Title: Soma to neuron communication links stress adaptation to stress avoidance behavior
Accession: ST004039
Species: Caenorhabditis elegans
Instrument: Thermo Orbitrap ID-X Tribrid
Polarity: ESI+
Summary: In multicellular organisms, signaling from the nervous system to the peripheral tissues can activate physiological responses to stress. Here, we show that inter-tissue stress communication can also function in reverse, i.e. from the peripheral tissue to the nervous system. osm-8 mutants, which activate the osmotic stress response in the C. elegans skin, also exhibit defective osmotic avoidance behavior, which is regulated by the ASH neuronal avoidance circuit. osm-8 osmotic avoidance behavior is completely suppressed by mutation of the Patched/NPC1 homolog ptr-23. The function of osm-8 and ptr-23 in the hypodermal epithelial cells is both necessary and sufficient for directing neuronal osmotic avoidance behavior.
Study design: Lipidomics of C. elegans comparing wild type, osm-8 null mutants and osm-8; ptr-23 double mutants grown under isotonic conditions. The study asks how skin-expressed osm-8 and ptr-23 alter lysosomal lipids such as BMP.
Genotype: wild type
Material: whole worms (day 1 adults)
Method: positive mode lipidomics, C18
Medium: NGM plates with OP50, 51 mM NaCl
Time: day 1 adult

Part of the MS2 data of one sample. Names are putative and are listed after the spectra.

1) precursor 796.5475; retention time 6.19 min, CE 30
655.490 [4] 184.073 [100][C5H15NO4P+]
2) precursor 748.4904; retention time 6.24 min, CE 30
660.421 [26] 619.474 [100] 404.178 [24] 371.810 [28] 335.259 [82] 308.337 [25] 258.129 [29] 184.074 [68][C5H15NO4P+] 135.116 [25][C10H15+] 121.102 [30][C9H13+] 107.085 [40][C8H11+] 95.085 [33][C7H11+] 81.070 [25][C6H9+] 79.054 [32][C6H7+]
3) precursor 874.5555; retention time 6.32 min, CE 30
828.514 [43][C45H76NNaO9P+ (loss of C2H6O)] 770.458 [7] 769.443 [59] 691.490 [53] 673.484 [19] 645.448 [100] 638.487 [6][C35H70NNaO5P+] 330.840 [6] 184.074 [27] 146.982 [14][C2H5NaO4P+]
4) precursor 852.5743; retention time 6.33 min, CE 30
184.073 [100][C5H15NO4P+]
5) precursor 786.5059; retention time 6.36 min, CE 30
645.512 [5] 617.457 [17][C41H61O4+] 333.242 [7][C21H33O3+] 184.073 [100][C5H15NO4P+] 170.058 [12][C4H13NO4P+] 133.101 [5][C10H13+] 119.086 [7][C9H11+] 105.070 [5][C8H9+] 95.085 [5][C7H11+] 93.070 [6][C7H9+] 91.054 [5][C7H7+]
6) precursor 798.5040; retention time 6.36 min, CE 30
739.424 [5] 615.438 [20] 184.073 [100] 146.982 [16][C2H5NaO4P+] 86.096 [7][C5H12N+]
7) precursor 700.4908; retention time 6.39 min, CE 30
184.073 [100][C5H15NO4P+]
8) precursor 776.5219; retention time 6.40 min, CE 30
184.073 [100][C5H15NO4P+]
9) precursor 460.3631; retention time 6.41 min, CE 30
383.315 [60][C23H43O4+ (loss of C2H7NO2)] 159.065 [100][C7H11O4+] 119.086 [11][C9H11+] 95.085 [6][C7H11+] 88.112 [8] 81.070 [5][C6H9+] 71.085 [7][C5H11+] 57.070 [6][C4H9+]
10) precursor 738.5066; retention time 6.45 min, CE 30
184.073 [100][C5H15NO4P+]
11) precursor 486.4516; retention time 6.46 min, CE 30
344.316 [100][C20H42NO3+] 283.263 [20][C18H35O2+] 106.086 [11][C4H12NO2+] 88.112 [9][C5H14N+] 88.075 [36][C4H10NO+]
12) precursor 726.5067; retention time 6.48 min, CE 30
184.073 [100][C5H15NO4P+]

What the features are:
1 (796.5475): Likely formula C44H78NO9P ([M+H]+, ion C44H79NO9P+).
2 (748.4904): phosphatidylcholine; PC 34:7; C42H70NO8P; [M+H]+.
3 (874.5555): Composition C47H82NNaO10P+; not identified further. This ion alone may not settle the call. Estimated probability 0.97.
4 (852.5743): Composition C47H83NO10P+; not identified further. Estimated probability 0.98.
5 (786.5059): Composition C45H73NO8P+; not identified further. Estimated probability 1.00.
6 (798.5040): Composition C44H74NNaO8P+; not identified further.
7 (700.4908): Likely formula C38H70NO8P ([M+H]+, ion C38H71NO8P+).
8 (776.5219): Likely formula C44H74NO8P ([M+H]+, ion C44H75NO8P+). Likely class: Glycerophospholipids.
9 (460.3631): Composition C25H50NO6+; not identified further. Estimated probability 0.99.
10 (738.5066): Likely formula C41H72NO8P ([M+H]+, ion C41H73NO8P+). Estimated probability 0.99.
11 (486.4516): Ion formula probably C29H60NO4+. Estimated probability 0.51.
12 (726.5067): Likely formula C40H72NO8P ([M+H]+, ion C40H73NO8P+). Estimated probability 0.95.
